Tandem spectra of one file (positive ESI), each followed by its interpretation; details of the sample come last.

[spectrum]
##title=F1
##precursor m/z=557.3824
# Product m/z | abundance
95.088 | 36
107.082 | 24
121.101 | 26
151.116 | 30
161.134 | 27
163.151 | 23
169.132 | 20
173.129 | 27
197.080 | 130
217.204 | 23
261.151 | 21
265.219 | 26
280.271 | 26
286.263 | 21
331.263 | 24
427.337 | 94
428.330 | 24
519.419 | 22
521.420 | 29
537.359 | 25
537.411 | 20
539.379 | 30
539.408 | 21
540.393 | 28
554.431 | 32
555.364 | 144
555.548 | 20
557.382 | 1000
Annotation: Not annotated. Retention 11.0 min.

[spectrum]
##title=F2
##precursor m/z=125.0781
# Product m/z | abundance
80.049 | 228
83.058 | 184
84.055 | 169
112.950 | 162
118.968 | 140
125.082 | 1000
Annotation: Unknown. Retention 11.1 min.

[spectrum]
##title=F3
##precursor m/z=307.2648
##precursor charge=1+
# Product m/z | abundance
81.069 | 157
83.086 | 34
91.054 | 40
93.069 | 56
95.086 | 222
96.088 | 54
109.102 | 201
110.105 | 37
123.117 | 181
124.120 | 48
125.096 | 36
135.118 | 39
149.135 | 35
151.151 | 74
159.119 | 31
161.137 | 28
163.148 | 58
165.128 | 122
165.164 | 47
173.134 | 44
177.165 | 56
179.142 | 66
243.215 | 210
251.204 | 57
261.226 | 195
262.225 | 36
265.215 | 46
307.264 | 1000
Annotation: The ion is C20H35O2+. Class: Fatty Acyls. Confidence 1.00. Retention 11.1 min.
Peak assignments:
m/z 81.069 C6H9+
m/z 83.086 C6H11+
m/z 91.054 C7H7+
m/z 93.069 C7H9+
m/z 95.086 C7H11+
m/z 109.102 C8H13+
m/z 123.117 C9H15+
m/z 125.096 C8H13O+
m/z 135.118 C10H15+
m/z 163.148 C12H19+
m/z 165.128 C11H17O+
m/z 165.164 C12H21+
m/z 177.165 C13H21+
m/z 265.215 C17H29O2+ loss of C3H6
m/z 307.264 C20H35O2+ (precursor)

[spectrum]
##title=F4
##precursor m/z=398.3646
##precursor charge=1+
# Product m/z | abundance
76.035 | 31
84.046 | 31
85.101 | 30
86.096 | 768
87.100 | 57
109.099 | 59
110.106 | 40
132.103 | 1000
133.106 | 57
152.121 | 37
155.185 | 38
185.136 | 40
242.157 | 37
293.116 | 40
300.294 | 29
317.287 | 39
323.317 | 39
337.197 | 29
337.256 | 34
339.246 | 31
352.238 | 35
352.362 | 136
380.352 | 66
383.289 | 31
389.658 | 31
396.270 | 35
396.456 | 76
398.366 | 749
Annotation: C24H48NO3+; most likely C24H47NO3 as [M+H]+. No structure assigned. Class: Carboxylic acids and derivatives. Confidence 0.95. Retention 11.1 min.
Peak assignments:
m/z 86.096 C5H12N+
m/z 132.103 C6H14NO2+
m/z 352.362 C23H46NO+ loss of CH2O2
m/z 380.352 C24H46NO2+ loss of H2O
m/z 398.366 C24H48NO3+ (precursor)
Candidates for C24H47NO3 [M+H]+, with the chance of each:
4-methyl-2-(octadecanoylamino)pentanoic acid, CCCCCCCCCCCCCCCCCC(=O)NC(CC(C)C)C(=O)O 35%
3-methyl-2-(octadecanoylamino)pentanoic acid, CCCCCCCCCCCCCCCCCC(=O)NC(C(=O)O)C(C)CC 5%
not listed 60%

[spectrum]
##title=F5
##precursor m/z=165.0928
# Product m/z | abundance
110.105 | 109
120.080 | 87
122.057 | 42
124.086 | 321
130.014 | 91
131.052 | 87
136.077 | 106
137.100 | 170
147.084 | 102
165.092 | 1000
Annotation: Unassigned. Retention 11.1 min.

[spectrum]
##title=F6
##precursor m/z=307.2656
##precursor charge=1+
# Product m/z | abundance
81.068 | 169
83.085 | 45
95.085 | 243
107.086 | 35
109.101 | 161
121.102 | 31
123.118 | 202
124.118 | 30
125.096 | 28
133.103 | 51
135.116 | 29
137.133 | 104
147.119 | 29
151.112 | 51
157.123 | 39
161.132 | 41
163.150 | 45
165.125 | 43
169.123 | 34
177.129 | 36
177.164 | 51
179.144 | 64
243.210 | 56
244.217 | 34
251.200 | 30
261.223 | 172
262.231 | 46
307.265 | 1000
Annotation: Level 3: C20H34O2 | [M+H]+ | FA 18:3 ethyl ester or isomer. The chain is known only by its carbons and double bonds. Retention 11.2 min.
Peak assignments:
m/z 83.085 C6H11+
m/z 95.085 C7H11+
m/z 107.086 C8H11+
m/z 109.101 C8H13+
m/z 121.102 C9H13+
m/z 123.118 C9H15+
m/z 137.133 C10H17+
m/z 151.112 C10H15O+
m/z 157.123 C9H17O2+
m/z 161.132 C12H17+
m/z 163.150 C12H19+
m/z 169.123 C10H17O2+
m/z 177.129 C12H17O+
m/z 177.164 C13H21+
m/z 179.144 C12H19O+
m/z 243.210 C18H27+ loss of C2H8O2
m/z 251.200 C16H27O2+ loss of C4H8
m/z 261.223 C18H29O+ loss of C2H6O
m/z 307.265 C20H35O2+ (precursor)

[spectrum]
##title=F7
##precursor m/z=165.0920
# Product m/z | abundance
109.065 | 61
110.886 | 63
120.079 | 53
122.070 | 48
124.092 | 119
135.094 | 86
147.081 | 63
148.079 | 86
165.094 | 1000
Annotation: Unknown. Retention 11.2 min.

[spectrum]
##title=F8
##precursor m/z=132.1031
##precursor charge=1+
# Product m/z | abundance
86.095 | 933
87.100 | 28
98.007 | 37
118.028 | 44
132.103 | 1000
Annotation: C6H14NO2+; most likely C6H13NO2 as [M+H]+. No structure assigned. Class: Carboxylic acids and derivatives. Confidence 0.95. Retention 11.2 min.
Peak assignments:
m/z 86.095 C5H12N+ loss of CH2O2
m/z 132.103 C6H14NO2+ (precursor)
Candidates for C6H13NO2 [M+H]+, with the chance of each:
Leucine, CC(C)CC(N)C(=O)O 30%
not listed 70%

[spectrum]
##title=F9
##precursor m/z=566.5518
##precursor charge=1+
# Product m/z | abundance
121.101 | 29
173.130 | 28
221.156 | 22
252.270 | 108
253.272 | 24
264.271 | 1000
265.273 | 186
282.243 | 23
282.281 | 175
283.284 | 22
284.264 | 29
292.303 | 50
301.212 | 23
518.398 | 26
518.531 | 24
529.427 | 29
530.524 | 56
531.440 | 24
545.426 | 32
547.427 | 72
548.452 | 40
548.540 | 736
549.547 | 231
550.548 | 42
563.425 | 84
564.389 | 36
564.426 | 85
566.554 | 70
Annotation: [M+H]+ of Cer 18:1;O2/18:0, C36H71NO3 (rule-based lipid annotation). Retention 11.4 min.
Peak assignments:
m/z 252.270 C17H34N+
m/z 264.271 C18H34N+
m/z 282.281 C18H36NO+
m/z 292.303 C20H38N+
m/z 548.540 C36H70NO2+ loss of H2O
m/z 566.554 C36H72NO3+ (precursor)

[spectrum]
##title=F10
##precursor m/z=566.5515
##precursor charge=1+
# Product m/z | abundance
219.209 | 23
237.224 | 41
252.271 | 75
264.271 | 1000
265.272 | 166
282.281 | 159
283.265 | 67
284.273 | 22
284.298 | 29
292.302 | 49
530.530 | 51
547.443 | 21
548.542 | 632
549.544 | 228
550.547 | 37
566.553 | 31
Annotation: Fragments are those of a ceramide. Mass fits Cer 18:1;O2/18:0, C36H71NO3, as [M+H]+. Retention 11.5 min.
Peak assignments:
m/z 237.224 C16H29O+
m/z 252.271 C17H34N+
m/z 264.271 C18H34N+
m/z 282.281 C18H36NO+
m/z 283.265 C18H35O2+
m/z 292.302 C20H38N+
m/z 530.530 C36H68NO+ loss of 2 H2O
m/z 548.542 C36H70NO2+ loss of H2O
m/z 566.553 C36H72NO3+ (precursor)

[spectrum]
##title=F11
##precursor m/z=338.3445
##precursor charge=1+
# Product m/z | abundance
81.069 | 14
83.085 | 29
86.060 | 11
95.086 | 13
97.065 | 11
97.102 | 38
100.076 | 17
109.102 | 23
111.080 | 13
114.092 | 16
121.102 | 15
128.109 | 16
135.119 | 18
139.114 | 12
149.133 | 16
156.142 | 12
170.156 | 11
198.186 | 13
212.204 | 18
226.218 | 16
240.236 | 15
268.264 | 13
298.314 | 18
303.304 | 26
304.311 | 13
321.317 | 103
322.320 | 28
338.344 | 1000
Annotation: C22H44NO+; most likely C22H43NO as [M+H]+. No structure assigned. Class: Fatty Acyls. Confidence 0.97. Retention 11.5 min.
Peak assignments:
m/z 83.085 C6H11+
m/z 86.060 C4H8NO+
m/z 95.086 C7H11+
m/z 97.065 C6H9O+
m/z 97.102 C7H13+
m/z 100.076 C5H10NO+
m/z 109.102 C8H13+
m/z 111.080 C7H11O+
m/z 114.092 C6H12NO+
m/z 121.102 C9H13+
m/z 149.133 C11H17+
m/z 170.156 C10H20NO+
m/z 198.186 C12H24NO+
m/z 226.218 C14H28NO+
m/z 268.264 C17H34NO+ loss of C5H10
m/z 298.314 C19H40NO+ loss of C3H4
m/z 303.304 C22H39+ loss of H2O + NH3
m/z 321.317 C22H41O+ loss of NH3
m/z 338.344 C22H44NO+ (precursor)

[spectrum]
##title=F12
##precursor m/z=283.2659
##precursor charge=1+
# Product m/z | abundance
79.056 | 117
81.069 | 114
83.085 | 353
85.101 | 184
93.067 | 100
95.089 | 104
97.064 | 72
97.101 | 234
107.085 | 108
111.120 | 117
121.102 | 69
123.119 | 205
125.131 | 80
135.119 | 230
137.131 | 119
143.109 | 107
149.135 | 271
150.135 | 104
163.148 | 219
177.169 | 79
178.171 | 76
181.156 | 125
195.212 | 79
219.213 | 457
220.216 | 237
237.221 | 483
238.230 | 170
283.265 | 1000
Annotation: The ion is C18H35O2+. May be an in-source fragment. Confidence 1.00. Retention 11.5 min.
Peak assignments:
m/z 81.069 C6H9+
m/z 83.085 C6H11+
m/z 85.101 C6H13+
m/z 97.064 C6H9O+
m/z 97.101 C7H13+
m/z 107.085 C8H11+
m/z 121.102 C9H13+
m/z 135.119 C10H15+
m/z 143.109 C8H15O2+
m/z 195.212 C14H27+ loss of C4H8O2
m/z 219.213 C16H27+ loss of C2H8O2
m/z 237.221 C16H29O+ loss of C2H6O
m/z 283.265 C18H35O2+ (precursor)

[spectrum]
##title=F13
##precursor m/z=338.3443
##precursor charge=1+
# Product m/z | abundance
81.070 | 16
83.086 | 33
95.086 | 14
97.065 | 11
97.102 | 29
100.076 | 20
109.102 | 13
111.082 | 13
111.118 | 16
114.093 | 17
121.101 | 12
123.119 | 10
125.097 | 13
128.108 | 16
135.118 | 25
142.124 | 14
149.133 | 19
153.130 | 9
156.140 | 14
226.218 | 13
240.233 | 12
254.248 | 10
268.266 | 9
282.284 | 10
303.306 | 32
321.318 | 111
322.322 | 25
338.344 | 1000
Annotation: C22H43NO, seen as [M+H]+: FA 22:1 amide. Retention 11.5 min.
Peak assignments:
m/z 81.070 C6H9+
m/z 83.086 C6H11+
m/z 95.086 C7H11+
m/z 97.065 C6H9O+
m/z 97.102 C7H13+
m/z 100.076 C5H10NO+
m/z 109.102 C8H13+
m/z 111.118 C8H15+
m/z 114.093 C6H12NO+
m/z 121.101 C9H13+
m/z 125.097 C8H13O+
m/z 128.108 C7H14NO+
m/z 135.118 C10H15+
m/z 142.124 C8H16NO+
m/z 149.133 C11H17+
m/z 156.140 C9H18NO+
m/z 226.218 C14H28NO+
m/z 240.233 C15H30NO+ loss of C7H14
m/z 254.248 C16H32NO+ loss of C6H12
m/z 268.266 C17H34NO+ loss of C5H10
m/z 303.306 C22H39+ loss of H2O + NH3
m/z 321.318 C22H41O+ loss of NH3
m/z 338.344 C22H44NO+ (precursor)

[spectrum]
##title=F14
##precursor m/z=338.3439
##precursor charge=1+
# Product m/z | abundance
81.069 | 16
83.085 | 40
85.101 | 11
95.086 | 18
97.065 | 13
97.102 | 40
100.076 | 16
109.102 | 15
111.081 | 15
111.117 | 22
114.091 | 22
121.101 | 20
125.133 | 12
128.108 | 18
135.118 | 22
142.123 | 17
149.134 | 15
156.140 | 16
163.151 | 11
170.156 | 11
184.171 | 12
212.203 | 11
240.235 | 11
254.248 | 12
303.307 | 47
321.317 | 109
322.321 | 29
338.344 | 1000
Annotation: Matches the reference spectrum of FA 22:1 amide: C22H43NO, ion [M+H]+. The chain is known only by its carbons and double bonds. Retention 11.5 min.
Peak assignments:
m/z 81.069 C6H9+
m/z 83.085 C6H11+
m/z 85.101 C6H13+
m/z 95.086 C7H11+
m/z 97.065 C6H9O+
m/z 97.102 C7H13+
m/z 100.076 C5H10NO+
m/z 109.102 C8H13+
m/z 111.081 C7H11O+
m/z 111.117 C8H15+
m/z 114.091 C6H12NO+
m/z 121.101 C9H13+
m/z 125.133 C9H17+
m/z 128.108 C7H14NO+
m/z 135.118 C10H15+
m/z 142.123 C8H16NO+
m/z 149.134 C11H17+
m/z 156.140 C9H18NO+
m/z 184.171 C11H22NO+
m/z 212.203 C13H26NO+
m/z 240.235 C15H30NO+ loss of C7H14
m/z 254.248 C16H32NO+ loss of C6H12
m/z 303.307 C22H39+ loss of H2O + NH3
m/z 321.317 C22H41O+ loss of NH3
m/z 338.344 C22H44NO+ (precursor)

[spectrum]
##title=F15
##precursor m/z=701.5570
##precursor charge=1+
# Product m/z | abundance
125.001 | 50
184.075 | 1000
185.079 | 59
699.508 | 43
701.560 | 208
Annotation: [M+H]+ of SM 34:2;O2, C39H77N2O6P. Confidence 0.99. Retention 11.6 min.
Peak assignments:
m/z 125.001 C2H6O4P+
m/z 701.560 C39H78N2O6P+ (precursor)

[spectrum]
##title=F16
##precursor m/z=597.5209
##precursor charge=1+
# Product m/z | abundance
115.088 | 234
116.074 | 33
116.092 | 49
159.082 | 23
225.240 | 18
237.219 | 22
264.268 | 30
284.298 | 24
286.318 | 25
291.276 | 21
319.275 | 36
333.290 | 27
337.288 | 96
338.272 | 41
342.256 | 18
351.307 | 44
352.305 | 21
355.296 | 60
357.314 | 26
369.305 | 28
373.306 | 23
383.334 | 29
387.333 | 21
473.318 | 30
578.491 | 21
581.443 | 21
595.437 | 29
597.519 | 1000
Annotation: C35H69N2O5+; most likely C35H68N2O5 as [M+H]+. No structure assigned. Class: Carboxylic acids and derivatives. Confidence 0.94. Retention 11.6 min.
Peak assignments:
m/z 115.088 C5H11N2O+
m/z 159.082 C11H11O+
m/z 264.268 C18H34N+
m/z 284.298 C18H38NO+
m/z 319.275 C20H35N2O+
m/z 337.288 C20H37N2O2+
m/z 338.272 C20H36NO3+
m/z 355.296 C20H39N2O3+
m/z 357.314 C20H41N2O3+
m/z 369.305 C22H41O4+
m/z 373.306 C20H41N2O4+
m/z 597.519 C35H69N2O5+ (precursor)
Candidates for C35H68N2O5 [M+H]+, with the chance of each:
CCCCCCCCCCCCC(=O)OC(CCCCCCCC)CCCCCCCC(=O)NC(CCCN)C(=O)O 31%
CCCCCCCCCCCCCCC(=O)OC(CCCCCCC)CCCCCCC(=O)NC(CCCN)C(=O)O 22%
5-amino-2-(9-decanoyloxyicosanoylamino)pentanoic acid, CCCCCCCCCCCC(CCCCCCCC(=O)NC(CCCN)C(=O)O)OC(=O)CCCCCCCCC 5%
5-amino-2-(9-undecanoyloxynonadecanoylamino)pentanoic acid, CCCCCCCCCCC(=O)OC(CCCCCCCCCC)CCCCCCCC(=O)NC(CCCN)C(=O)O 4%
5-amino-2-(7-icosanoyloxydecanoylamino)pentanoic acid, CCCCCCCCCCCCCCCCCCCC(=O)OC(CCC)CCCCCC(=O)NC(CCCN)C(=O)O 4%
not listed 34%

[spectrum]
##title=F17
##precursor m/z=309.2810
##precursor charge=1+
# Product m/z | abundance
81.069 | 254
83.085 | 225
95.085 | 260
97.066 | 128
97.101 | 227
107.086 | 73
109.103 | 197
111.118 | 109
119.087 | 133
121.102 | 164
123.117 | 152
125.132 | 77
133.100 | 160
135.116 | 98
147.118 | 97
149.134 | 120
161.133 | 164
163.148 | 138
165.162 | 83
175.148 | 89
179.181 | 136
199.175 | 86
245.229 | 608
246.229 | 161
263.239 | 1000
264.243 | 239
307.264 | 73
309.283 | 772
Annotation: C20H36O2, seen as [M+H]+: FA 18:2 ethyl ester. Retention 11.7 min.
Peak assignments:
m/z 81.069 C6H9+
m/z 83.085 C6H11+
m/z 95.085 C7H11+
m/z 97.101 C7H13+
m/z 107.086 C8H11+
m/z 109.103 C8H13+
m/z 111.118 C8H15+
m/z 119.087 C9H11+
m/z 121.102 C9H13+
m/z 123.117 C9H15+
m/z 125.132 C9H17+
m/z 135.116 C10H15+
m/z 147.118 C11H15+
m/z 149.134 C11H17+
m/z 161.133 C12H17+
m/z 163.148 C12H19+
m/z 179.181 C13H23+
m/z 245.229 C18H29+ loss of C2H8O2
m/z 263.239 C18H31O+ loss of C2H6O
m/z 309.283 C20H37O2+ (precursor)

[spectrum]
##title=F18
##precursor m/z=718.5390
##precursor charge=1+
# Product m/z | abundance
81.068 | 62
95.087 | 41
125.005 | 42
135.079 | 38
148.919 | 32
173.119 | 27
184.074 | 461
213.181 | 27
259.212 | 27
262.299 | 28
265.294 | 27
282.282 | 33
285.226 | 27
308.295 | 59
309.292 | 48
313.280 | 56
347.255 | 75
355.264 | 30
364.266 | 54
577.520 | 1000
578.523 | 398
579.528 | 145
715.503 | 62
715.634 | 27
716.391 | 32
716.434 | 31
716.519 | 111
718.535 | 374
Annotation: The ion is C39H77NO8P+. Class: Glycerophospholipids. Confidence 1.00. Retention 11.7 min.
Peak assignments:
m/z 184.074 C5H15NO4P+
m/z 308.295 C20H38NO+
m/z 364.266 C25H34NO+
m/z 577.520 C37H69O4+
m/z 718.535 C39H77NO8P+ (precursor)

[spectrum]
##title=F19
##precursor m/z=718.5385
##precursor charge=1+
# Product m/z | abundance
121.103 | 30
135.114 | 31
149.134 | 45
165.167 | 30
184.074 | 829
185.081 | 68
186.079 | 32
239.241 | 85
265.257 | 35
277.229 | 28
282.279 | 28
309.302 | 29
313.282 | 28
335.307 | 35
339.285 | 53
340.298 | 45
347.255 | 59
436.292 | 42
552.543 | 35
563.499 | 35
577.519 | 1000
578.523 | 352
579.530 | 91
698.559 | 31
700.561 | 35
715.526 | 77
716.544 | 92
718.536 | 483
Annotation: The ion is C39H77NO8P+. Confidence 1.00. Retention 11.7 min.
Peak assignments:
m/z 149.134 C11H17+
m/z 184.074 C5H15NO4P+
m/z 185.081 C9H13O4+
m/z 577.519 C37H69O4+
m/z 718.536 C39H77NO8P+ (precursor)

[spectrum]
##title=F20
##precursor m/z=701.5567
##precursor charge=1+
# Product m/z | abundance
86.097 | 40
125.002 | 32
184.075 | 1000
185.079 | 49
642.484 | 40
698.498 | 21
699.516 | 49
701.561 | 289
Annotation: C39H78N2O6P+; most likely C39H77N2O6P as [M+H]+. No structure assigned. Confidence 0.96. Retention 11.7 min.
Peak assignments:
m/z 86.097 C5H12N+
m/z 701.561 C39H78N2O6P+ (precursor)

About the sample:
Organism or sample type: Mus musculus
Acquired on: maXis
Preparation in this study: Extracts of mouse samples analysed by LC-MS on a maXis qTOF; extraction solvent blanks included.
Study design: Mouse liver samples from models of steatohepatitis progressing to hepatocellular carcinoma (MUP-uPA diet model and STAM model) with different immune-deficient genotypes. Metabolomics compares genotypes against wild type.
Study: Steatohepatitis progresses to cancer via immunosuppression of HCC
